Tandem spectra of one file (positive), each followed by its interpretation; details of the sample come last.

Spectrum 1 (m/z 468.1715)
strong (>30%): 271.081 [C12H15O7+] 257.065 [C11H13O7+] 239.055 [C11H11O6+] 211.060 [C10H11O5+] 207.029 [C10H7O5+] 193.049 [C10H9O4+] 179.034 [C9H7O4+] 139.039 [C7H7O3+] 81.034 [C5H5O+]
medium (5-30%): 229.072 225.039 [C10H9O6+] 223.060 [C11H11O5+] 221.045 [C11H9O5+] 209.045 [C10H9O5+] 207.065 [C11H11O4+] 197.045 [C9H9O5+] 189.018 183.065 [C9H11O4+] 167.034 [C8H7O4+] 165.055 [C9H9O3+] 161.023 [C9H5O3+] 151.039 [C8H7O3+] 145.050 [C6H9O4+] 133.029 [C8H5O2+] 127.039 [C6H7O3+] 123.044 [C7H7O2+] 107.050 [C7H7O+] 85.029 [C4H5O2+]
Identity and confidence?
Ion formula C18H30NO13+; adduct and structure open. Retention 2.2 min.

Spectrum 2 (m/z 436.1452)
strong (>30%): 257.065 [C11H13O7+]
medium (5-30%): 239.055 [C11H11O6+] 225.039 [C10H9O6+] 221.045 [C11H9O5+] 211.059 [C10H11O5+] 207.029 [C10H7O5+] 193.049 [C10H9O4+] 179.034 [C9H7O4+] 165.055 [C9H9O3+] 161.024 [C9H5O3+] 151.039 [C8H7O3+] 145.050 [C6H9O4+] 139.038 127.039 [C6H7O3+] 107.050 [C7H7O+] 97.029 [C5H5O2+] 85.029 [C4H5O2+] 81.034 [C5H5O+]
weak (<5%): 189.018 165.018 [C8H5O4+] 155.034 [C7H7O4+] 109.029 [C6H5O2+] 61.029 [C2H5O2+]
Best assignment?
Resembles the [M+NH4]+ spectrum of a known compound (COC(=O)C1=COC(OC2OC(CO)C(O)C(O)C2O)C2C(C)CC(=O)C12O, m/z 422.1657); the precursor differs by +O -H2. (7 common, 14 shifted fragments) So [M+NH4]+ of C17H22O12. Treat the relationship as a lead only. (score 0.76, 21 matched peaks). Retention 2.2 min.

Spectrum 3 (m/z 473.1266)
strong (>30%): 473.126 [C18H26NaO13+ (precursor)] 441.100 [C17H22NaO12+ (CH4O lost)]
medium (5-30%): 455.114 [C18H24NaO12+ (H2O lost)] 311.073 [C12H16NaO8+] 279.047 [C11H12NaO7+]
weak (<5%): 293.062 [C12H14NaO7+] 231.029 [C12H7O5+] 203.053 [C6H12NaO6+] 183.880 111.934
Identity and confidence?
C18H26NaO13+; most likely C18H26O13 as [M+Na]+. No structure assigned. Retention 2.2 min.
Candidates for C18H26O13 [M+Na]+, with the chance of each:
- 12% COC(=O)C1=COC(OC2OC(CO)C(O)C(O)C2O)C2C1C1OC1C2(O)C(O)OC
- 5% COC(=O)C1=COC(OC2OC(CO)C(O)C(O)C2O)C2C(C(=O)OC)CC(O)C12O (in silico)
- 3% COC(=O)C1=COC(OC2OC(CO)C(O)C(O)C2O)C2C1C(O)CC2(O)C(=O)OC (in silico)
- 80% something else

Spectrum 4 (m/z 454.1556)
strong (>30%): 257.065 [C11H13O7+]
medium (5-30%): 405.761 337.211 337.176 239.055 [C11H11O6+] 225.040 [C10H9O6+] 211.061 [C10H11O5+] 207.029 [C10H7O5+] 179.034 [C9H7O4+] 161.024 [C9H5O3+] 151.039 [C8H7O3+] 145.050 [C6H9O4+] 139.039 [C7H7O3+] 85.029 [C4H5O2+] 81.034 [C5H5O+]
Which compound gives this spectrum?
Ion formula C17H28NO13+; adduct and structure open. Retention 2.2 min.

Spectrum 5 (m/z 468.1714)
strong (>30%): 271.081 [C12H15O7+] 257.065 [C11H13O7+] 239.055 [C11H11O6+] 211.060 [C10H11O5+] 207.029 [C10H7O5+] 193.050 [C10H9O4+] 179.034 [C9H7O4+] 165.055 [C9H9O3+] 81.034 [C5H5O+]
medium (5-30%): 289.092 [C12H17O8+] 235.060 [C12H11O5+] 225.039 [C10H9O6+] 223.060 [C11H11O5+] 221.044 209.044 [C10H9O5+] 207.065 [C11H11O4+] 197.044 [C9H9O5+] 189.018 183.065 [C9H11O4+] 161.023 [C9H5O3+] 155.034 [C7H7O4+] 151.039 [C8H7O3+] 149.060 [C9H9O2+] 145.050 [C6H9O4+] 139.039 [C7H7O3+] 133.028 [C8H5O2+] 127.039 [C6H7O3+] 85.029 [C4H5O2+]
Identity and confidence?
Ion formula C18H30NO13+; adduct and structure open. Retention 2.2 min.

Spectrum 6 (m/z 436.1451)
strong (>30%): 257.065 [C11H13O7+] 179.034 [C9H7O4+]
medium (5-30%): 239.055 [C11H11O6+] 225.040 [C10H9O6+] 221.044 [C11H9O5+] 211.060 [C10H11O5+] 207.029 [C10H7O5+] 193.049 [C10H9O4+] 189.018 165.055 [C9H9O3+] 161.023 [C9H5O3+] 155.034 [C7H7O4+] 151.039 [C8H7O3+] 145.049 [C6H9O4+] 139.039 [C7H7O3+] 127.039 [C6H7O3+] 85.029 [C4H5O2+] 81.034 [C5H5O+]
weak (<5%): 391.231 326.205 248.237 241.988 197.045 [C9H9O5+] 183.028 [C8H7O5+] 181.050 [C9H9O4+] 133.028 107.050 [C7H7O+] 87.102
Identity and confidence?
C17H26NO12+; most likely C17H22O12 as [M+NH4]+. No structure assigned. Retention 2.2 min.

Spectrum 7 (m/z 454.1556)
strong (>30%): 257.065 [C11H13O7+]
medium (5-30%): 337.236 337.198 239.056 [C11H11O6+] 225.039 [C10H9O6+] 211.061 [C10H11O5+] 207.029 [C10H7O5+] 193.049 [C10H9O4+] 179.034 [C9H7O4+] 151.039 [C8H7O3+] 145.050 [C6H9O4+] 139.039 [C7H7O3+] 127.039 [C6H7O3+] 96.028 85.029 [C4H5O2+] 82.878 81.034 [C5H5O+] 50.976
Annotation?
Ion formula C17H28NO13+; adduct and structure open. Retention 2.3 min.

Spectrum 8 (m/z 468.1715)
strong (>30%): 271.081 [C12H15O7+] 257.065 [C11H13O7+] 239.055 [C11H11O6+] 211.060 [C10H11O5+] 207.029 [C10H7O5+] 193.049 [C10H9O4+] 179.034 [C9H7O4+] 165.054 [C9H9O3+] 151.039 [C8H7O3+] 81.034 [C5H5O+]
medium (5-30%): 337.217 235.058 225.039 [C10H9O6+] 223.060 [C11H11O5+] 221.044 [C11H9O5+] 209.044 [C10H9O5+] 207.065 [C11H11O4+] 197.044 [C9H9O5+] 183.065 [C9H11O4+] 177.056 161.023 [C9H5O3+] 149.060 [C9H9O2+] 145.050 [C6H9O4+] 139.039 [C7H7O3+] 133.029 [C8H5O2+] 127.039 [C6H7O3+] 123.045 [C7H7O2+] 85.029 [C4H5O2+]
What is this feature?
Ion formula C18H30NO13+; adduct and structure open. Retention 2.3 min.

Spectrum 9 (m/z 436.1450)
strong (>30%): 257.065 [C11H13O7+] 179.034 [C9H7O4+]
medium (5-30%): 337.213 337.177 239.055 [C11H11O6+] 225.039 [C10H9O6+] 211.060 [C10H11O5+] 207.029 [C10H7O5+] 193.049 [C10H9O4+] 165.055 [C9H9O3+] 161.023 [C9H5O3+] 151.039 [C8H7O3+] 145.050 [C6H9O4+] 139.039 127.039 [C6H7O3+] 85.029 [C4H5O2+] 81.034 [C5H5O+]
weak (<5%): 301.029 292.160 221.045 [C11H9O5+] 219.201 197.044 189.018 183.029 155.034 [C7H7O4+] 138.138 109.029 [C6H5O2+] 97.029 [C5H5O2+]
What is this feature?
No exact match. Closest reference: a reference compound, COC(=O)C1=COC(OC2OC(CO)C(O)C(O)C2O)C2C(C)CC(=O)C12O ([M+NH4]+ 422.1657), shifted by +13.9793 (+O -H2). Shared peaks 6, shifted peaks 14. Formula C17H22O12, [M+NH4]+. The formula is firmer than the structure. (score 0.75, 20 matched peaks). Retention 2.3 min.

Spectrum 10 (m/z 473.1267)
strong (>30%): 473.126 [C18H26NaO13+ (precursor)] 441.100 [C17H22NaO12+ (CH4O lost)]
medium (5-30%): 455.122 441.149 337.200 293.063 [C12H14NaO7+] 279.048 [C11H12NaO7+] 203.052 [C6H12NaO6+]
weak (<5%): 304.147 233.049 223.959 165.962 160.886 55.933
Annotation?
C18H26NaO13+; most likely C18H26O13 as [M+Na]+. No structure assigned. Another ion of the same compound would help confirm this. Retention 2.3 min.

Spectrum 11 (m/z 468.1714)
strong (>30%): 271.081 [C12H15O7+] 257.065 [C11H13O7+] 239.055 [C11H11O6+] 211.060 [C10H11O5+] 193.050 [C10H9O4+] 179.033 [C9H7O4+] 165.055 [C9H9O3+] 139.039 [C7H7O3+] 81.034 [C5H5O+]
medium (5-30%): 337.221 337.184 225.040 [C10H9O6+] 223.060 [C11H11O5+] 221.045 [C11H9O5+] 209.044 [C10H9O5+] 207.065 [C11H11O4+] 207.030 [C10H7O5+] 197.046 189.019 165.019 [C8H5O4+] 161.024 [C9H5O3+] 151.039 [C8H7O3+] 145.050 [C6H9O4+] 137.024 [C7H5O3+] 127.040 [C6H7O3+] 109.029 [C6H5O2+] 97.029 [C5H5O2+] 85.029 [C4H5O2+]
Identity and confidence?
Ion formula C18H30NO13+; adduct and structure open. Retention 2.3 min.

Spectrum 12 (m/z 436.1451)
strong (>30%): 257.065 [C11H13O7+]
medium (5-30%): 337.183 257.092 239.055 [C11H11O6+] 225.040 [C10H9O6+] 221.045 [C11H9O5+] 207.028 [C10H7O5+] 197.045 [C9H9O5+] 193.050 [C10H9O4+] 189.018 179.034 [C9H7O4+] 165.055 [C9H9O3+] 161.024 [C9H5O3+] 151.040 [C8H7O3+] 145.050 [C6H9O4+] 139.039 [C7H7O3+] 127.039 [C6H7O3+] 123.045 [C7H7O2+] 85.029 [C4H5O2+] 81.034 [C5H5O+]
weak (<5%): 430.066 386.654 295.719 211.060 [C10H11O5+] 147.989 133.028 [C8H5O2+] 107.050 [C7H7O+] 81.044
What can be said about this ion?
C17H26NO12+; most likely C17H22O12 as [M+NH4]+. No structure assigned. Retention 2.3 min.

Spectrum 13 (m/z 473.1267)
strong (>30%): 473.127 [C18H26NaO13+ (precursor)] 441.099 [C17H22NaO12+ (CH4O lost)]
medium (5-30%): 455.120 355.002 345.918 337.214 337.155 337.121 311.072 290.299 281.989 279.047 [C11H12NaO7+] 203.053 [C6H12NaO6+]
weak (<5%): 105.897 85.116
What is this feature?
C18H26NaO13+; most likely C18H26O13 as [M+Na]+. No structure assigned. Another ion of the same compound would help confirm this. Retention 2.3 min.

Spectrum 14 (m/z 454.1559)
strong (>30%): 257.065 [C11H13O7+]
medium (5-30%): 239.055 [C11H11O6+] 225.039 [C10H9O6+] 221.044 [C11H9O5+] 211.060 [C10H11O5+] 207.029 [C10H7O5+] 193.049 [C10H9O4+] 179.034 [C9H7O4+] 165.055 [C9H9O3+] 161.023 [C9H5O3+] 151.039 [C8H7O3+] 145.050 [C6H9O4+] 139.039 [C7H7O3+] 127.039 [C6H7O3+] 85.029 [C4H5O2+] 81.034
weak (<5%): 197.045 [C9H9O5+] 189.018 183.029 169.050 [C8H9O4+] 167.034 [C8H7O4+] 155.034 [C7H7O4+] 135.044 [C8H7O2+] 133.029 123.044 [C7H7O2+] 109.029 [C6H5O2+] 107.049 [C7H7O+] 97.029 [C5H5O2+]
What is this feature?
Level 3: related to the [M+NH4]+ ion of Feretoside, COC(=O)C1=COC(OC2OC(CO)C(O)C(O)C2O)C2C(CO)=CC(O)C12, with +O2 (+31.9898 Da). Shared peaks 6, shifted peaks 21. So [M+NH4]+ of C17H24O13. The scaffold is a hypothesis. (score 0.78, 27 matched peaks). Retention 2.3 min.

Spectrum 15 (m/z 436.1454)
strong (>30%): 257.065 [C11H13O7+] 179.034 [C9H7O4+]
medium (5-30%): 239.055 [C11H11O6+] 225.039 [C10H9O6+] 221.044 [C11H9O5+] 211.060 [C10H11O5+] 207.029 [C10H7O5+] 197.044 193.050 [C10H9O4+] 183.029 165.055 [C9H9O3+] 161.023 [C9H5O3+] 151.039 [C8H7O3+] 145.049 [C6H9O4+] 139.039 127.039 [C6H7O3+] 109.029 [C6H5O2+] 97.029 [C5H5O2+] 85.029 [C4H5O2+] 81.034 [C5H5O+]
weak (<5%): 189.018 169.049 155.034 [C7H7O4+] 141.018 [C6H5O4+] 137.023 [C7H5O3+] 133.028 [C8H5O2+] 123.044 [C7H7O2+] 107.049 [C7H7O+]
What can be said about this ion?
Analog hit: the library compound | COC(=O)C1=COC(OC2OC(CO)C(O)C(O)C2O)C2C(C)CC(=O)C12O | [M+NH4]+ | delta +13.9793 | +O -H2. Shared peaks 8, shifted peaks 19. Ion C17H26NO12+, neutral C17H22O12. Treat the relationship as a lead only. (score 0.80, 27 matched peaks). Retention 2.3 min.

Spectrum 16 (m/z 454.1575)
strong (>30%): 257.065 [C11H13O7+]
medium (5-30%): 239.055 [C11H11O6+] 225.039 [C10H9O6+] 221.044 [C11H9O5+] 211.060 [C10H11O5+] 207.029 [C10H7O5+] 193.049 [C10H9O4+] 179.034 [C9H7O4+] 161.023 [C9H5O3+] 151.039 [C8H7O3+] 145.050 [C6H9O4+] 139.039 [C7H7O3+] 127.039 [C6H7O3+] 85.029 [C4H5O2+] 81.034
weak (<5%): 387.092 275.076 197.045 [C9H9O5+] 189.018 183.028 167.034 [C8H7O4+] 165.055 [C9H9O3+] 155.034 [C7H7O4+] 133.029 123.044 [C7H7O2+] 109.029 [C6H5O2+] 107.049 [C7H7O+] 97.029 [C5H5O2+]
What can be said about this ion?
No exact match. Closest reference: Feretoside, COC(=O)C1=COC(OC2OC(CO)C(O)C(O)C2O)C2C(CO)=CC(O)C12 ([M+NH4]+ 422.1657), shifted by +31.9898 (+O2). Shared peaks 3, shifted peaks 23. So [M+NH4]+ of C17H24O13. The scaffold is a hypothesis. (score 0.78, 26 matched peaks). Retention 2.3 min.

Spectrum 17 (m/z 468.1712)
strong (>30%): 271.081 [C12H15O7+] 257.065 [C11H13O7+] 239.055 [C11H11O6+] 211.060 [C10H11O5+] 207.029 [C10H7O5+] 193.050 [C10H9O4+] 179.034 [C9H7O4+] 151.039 [C8H7O3+] 139.039 [C7H7O3+] 81.034 [C5H5O+]
medium (5-30%): 289.091 [C12H17O8+] 235.060 [C12H11O5+] 225.039 [C10H9O6+] 223.060 [C11H11O5+] 221.044 [C11H9O5+] 209.044 [C10H9O5+] 207.064 197.045 [C9H9O5+] 189.018 183.065 [C9H11O4+] 165.055 [C9H9O3+] 161.023 [C9H5O3+] 145.049 [C6H9O4+] 133.029 [C8H5O2+] 127.039 [C6H7O3+] 123.044 [C7H7O2+] 97.029 [C5H5O2+] 85.029 [C4H5O2+]
Best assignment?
Ion formula C18H30NO13+; adduct and structure open. Retention 2.3 min.

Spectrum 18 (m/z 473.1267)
strong (>30%): 473.126 [C18H26NaO13+ (precursor)] 441.100 [C17H22NaO12+ (CH4O lost)]
medium (5-30%): 455.115 [C18H24NaO12+ (H2O lost)] 293.063 [C12H14NaO7+] 279.047 [C11H12NaO7+]
weak (<5%): 315.067 311.074 [C12H16NaO8+] 287.076 261.036 247.021 234.991 203.052 [C6H12NaO6+] 185.042 167.031
What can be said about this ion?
C18H26NaO13+; most likely C18H26O13 as [M+Na]+. No structure assigned. Retention 2.3 min.
Candidates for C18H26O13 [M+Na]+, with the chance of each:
- 12% COC(=O)C1=COC(OC2OC(CO)C(O)C(O)C2O)C2C1C1OC1C2(O)C(O)OC
- 5% COC(=O)C1=COC(OC2OC(CO)C(O)C(O)C2O)C2C(C(=O)OC)CC(O)C12O (in silico)
- 3% COC(=O)C1=COC(OC2OC(CO)C(O)C(O)C2O)C2C1C(O)CC2(O)C(=O)OC (in silico)
- 80% something else

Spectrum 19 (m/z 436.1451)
strong (>30%): 257.065 [C11H13O7+]
medium (5-30%): 239.055 [C11H11O6+] 225.039 [C10H9O6+] 221.044 [C11H9O5+] 211.060 [C10H11O5+] 207.029 [C10H7O5+] 193.049 [C10H9O4+] 183.029 179.034 [C9H7O4+] 165.055 [C9H9O3+] 161.023 [C9H5O3+] 151.039 [C8H7O3+] 145.049 [C6H9O4+] 139.039 127.039 [C6H7O3+] 85.029 [C4H5O2+] 81.034 [C5H5O+]
weak (<5%): 197.044 189.018 181.050 167.034 155.034 [C7H7O4+] 141.018 [C6H5O4+] 133.028 [C8H5O2+] 123.044 [C7H7O2+] 109.029 [C6H5O2+] 107.049 [C7H7O+] 97.029 [C5H5O2+]
Identity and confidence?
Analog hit: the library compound | COC(=O)C1=COC(OC2OC(CO)C(O)C(O)C2O)C2C(C)CC(=O)C12O | [M+NH4]+ | delta +13.9793 | +O -H2. (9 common, 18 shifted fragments) Ion C17H26NO12+, neutral C17H22O12. The scaffold is a hypothesis. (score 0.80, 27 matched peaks). Retention 2.3 min.

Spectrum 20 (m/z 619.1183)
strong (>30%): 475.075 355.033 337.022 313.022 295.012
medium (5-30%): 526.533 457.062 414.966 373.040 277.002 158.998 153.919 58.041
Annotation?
No confident match or formula. Retention 2.3 min.

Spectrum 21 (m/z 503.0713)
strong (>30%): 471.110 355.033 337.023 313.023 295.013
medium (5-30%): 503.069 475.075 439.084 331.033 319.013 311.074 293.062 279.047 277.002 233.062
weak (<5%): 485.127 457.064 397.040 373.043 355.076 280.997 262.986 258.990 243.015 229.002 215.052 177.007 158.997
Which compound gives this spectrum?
No confident match or formula. Retention 2.3 min.

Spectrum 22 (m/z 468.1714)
strong (>30%): 271.081 [C12H15O7+] 257.065 [C11H13O7+] 239.055 [C11H11O6+] 211.060 [C10H11O5+] 207.029 [C10H7O5+] 193.049 [C10H9O4+] 179.034 [C9H7O4+] 151.039 [C8H7O3+] 139.039 [C7H7O3+] 81.034 [C5H5O+]
medium (5-30%): 253.071 [C12H13O6+] 235.059 [C12H11O5+] 225.039 [C10H9O6+] 223.060 [C11H11O5+] 221.044 [C11H9O5+] 209.044 [C10H9O5+] 207.065 [C11H11O4+] 197.044 [C9H9O5+] 189.019 165.055 [C9H9O3+] 161.023 [C9H5O3+] 145.049 [C6H9O4+] 133.028 [C8H5O2+] 127.039 [C6H7O3+] 123.044 [C7H7O2+] 109.029 [C6H5O2+] 97.029 [C5H5O2+] 85.029 [C4H5O2+]
What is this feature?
Ion formula C18H30NO13+; adduct and structure open. Retention 2.3 min.

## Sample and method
Species: Pentas
Mass spectrometer: Orbitrap Fusion
Material: leaf
Setting: botanical garden, adult live plants
Project: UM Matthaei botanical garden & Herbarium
